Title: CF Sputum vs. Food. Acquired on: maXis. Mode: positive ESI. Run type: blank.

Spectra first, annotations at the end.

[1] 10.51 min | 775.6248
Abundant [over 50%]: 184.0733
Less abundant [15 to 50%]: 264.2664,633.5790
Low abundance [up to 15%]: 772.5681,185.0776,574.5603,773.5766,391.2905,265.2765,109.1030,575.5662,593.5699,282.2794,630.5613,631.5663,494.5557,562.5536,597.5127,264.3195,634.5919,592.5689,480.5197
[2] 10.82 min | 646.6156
Abundant [over 50%]: 264.2676
Less abundant [15 to 50%]: 252.2698 [C17H34N+]
Low abundance [up to 15%]: 282.2783 [C18H36NO+],265.2707,628.5912,280.2672,263.2559,293.2034,347.1831,632.6157,629.6124,643.5732,283.2787,553.5563 [C36H73O3+ (C6H7N lost)],266.2802,442.2914,208.1476,263.0892,369.3594,165.0559,253.2682,329.2091
[3] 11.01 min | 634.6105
Abundant [over 50%]: 264.2680,252.2662
Less abundant [15 to 50%]: 282.2792 [C18H36NO+],632.6050,632.5214,101.0695,283.2587,574.5121,632.5603,265.2668,151.0425,124.0891,268.3029,619.6135,341.3073 [C21H41O3+]
Low abundance [up to 15%]: 296.3094,242.9025,243.2155,457.4815,585.5709,136.0783,278.3057
[4] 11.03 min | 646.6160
Abundant [over 50%]: 264.2679
Less abundant [15 to 50%]: 265.2733,282.2815,644.5300,628.5927,124.0859,262.2505
Low abundance [up to 15%]: 643.5255,610.5781,189.1688,630.6144,308.2879,135.0808 [C9H11O+],363.2917 [C23H39O3+],282.3112,348.1759,105.0733,152.0802,237.2203,254.2787,213.1187,252.8069
[5] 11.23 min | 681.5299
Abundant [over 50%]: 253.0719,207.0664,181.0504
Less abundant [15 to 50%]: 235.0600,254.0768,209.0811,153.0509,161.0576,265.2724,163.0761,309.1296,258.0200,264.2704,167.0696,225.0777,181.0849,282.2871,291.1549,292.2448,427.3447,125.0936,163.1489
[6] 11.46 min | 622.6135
Abundant [over 50%]: 264.2673
Less abundant [15 to 50%]: 265.2743,477.9786,282.2815,286.3133,252.2645
Low abundance [up to 15%]: 604.6050 [C40H78NO2+ (H2O lost)],300.3050,301.1391,536.5772 [C36H74NO+ (C4H6O2 lost)],90.1108,263.2555,109.1019 [C8H13+],165.1304,111.0908,167.1622,283.2795,619.5307,586.5967,116.8928,127.0866,135.1202
[7] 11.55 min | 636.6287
Abundant [over 50%]: 264.2692
Less abundant [15 to 50%]: 282.2779,618.6131,265.2761,252.2654,619.6242,634.5837,283.2786,262.2494,354.3702,101.0723,109.0988
Low abundance [up to 15%]: 619.5374,634.7159,95.0856 [C7H11+],634.5389,61.9757,341.3057 [C21H41O3+],603.5382,263.2573,280.2657,125.0888
[8] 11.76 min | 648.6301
Abundant [over 50%]: 264.2697
Less abundant [15 to 50%]: 282.2801 [C18H36NO+],265.2741,646.6317
Low abundance [up to 15%]: 252.2699 [C17H34N+],630.6162 [C42H80NO2+ (H2O lost)],283.2813,262.2531 [C18H32N+],632.6365,645.4945,612.5976,645.5349,154.9620,361.2756,481.2944,111.0783,211.1098,152.8314,149.1311,338.2740,591.5568,612.5139
[9] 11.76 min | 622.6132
Abundant [over 50%]: 264.2682
Less abundant [15 to 50%]: 282.2782 [C18H36NO+],265.2731,252.2648,604.6160
Low abundance [up to 15%]: 605.6133,323.1930,499.5821,587.6100,536.5712,340.3664,267.2787,109.1031,550.8674,206.2626,151.1454,163.1441,521.5854,363.3264,250.2505,284.2839,81.0695 [C6H9+]

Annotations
1 (775.6248): No annotation.
2 (646.6156): Cer 18:1;O2/24:2, C42H79NO3, [M+H]+; ceramide by its class-specific fragments.
3 (634.6105): ceramide; Cer 18:1;O2/23:1; C41H79NO3; [M+H]+.
4 (646.6160): Head-group and chain ions give ceramide: Cer 18:1;O2/24:2, C42H79NO3, [M+H]+. Double-bond positions are not determined.
5 (681.5299): Unknown.
6 (622.6135): ceramide; Cer 18:1;O2/22:0; C40H79NO3; [M+H]+. Double-bond positions are not determined.
7 (636.6287): Head-group and chain ions give ceramide: Cer 18:1;O2/23:0, C41H81NO3, [M+H]+. Double-bond positions are not determined.
8 (648.6301): ceramide; Cer 18:1;O2/24:1; C42H81NO3; [M+H]+.
9 (622.6132): Level 3: Cer 18:1;O2/22:0 | C40H79NO3 | [M+H]+. Double-bond positions are not determined.
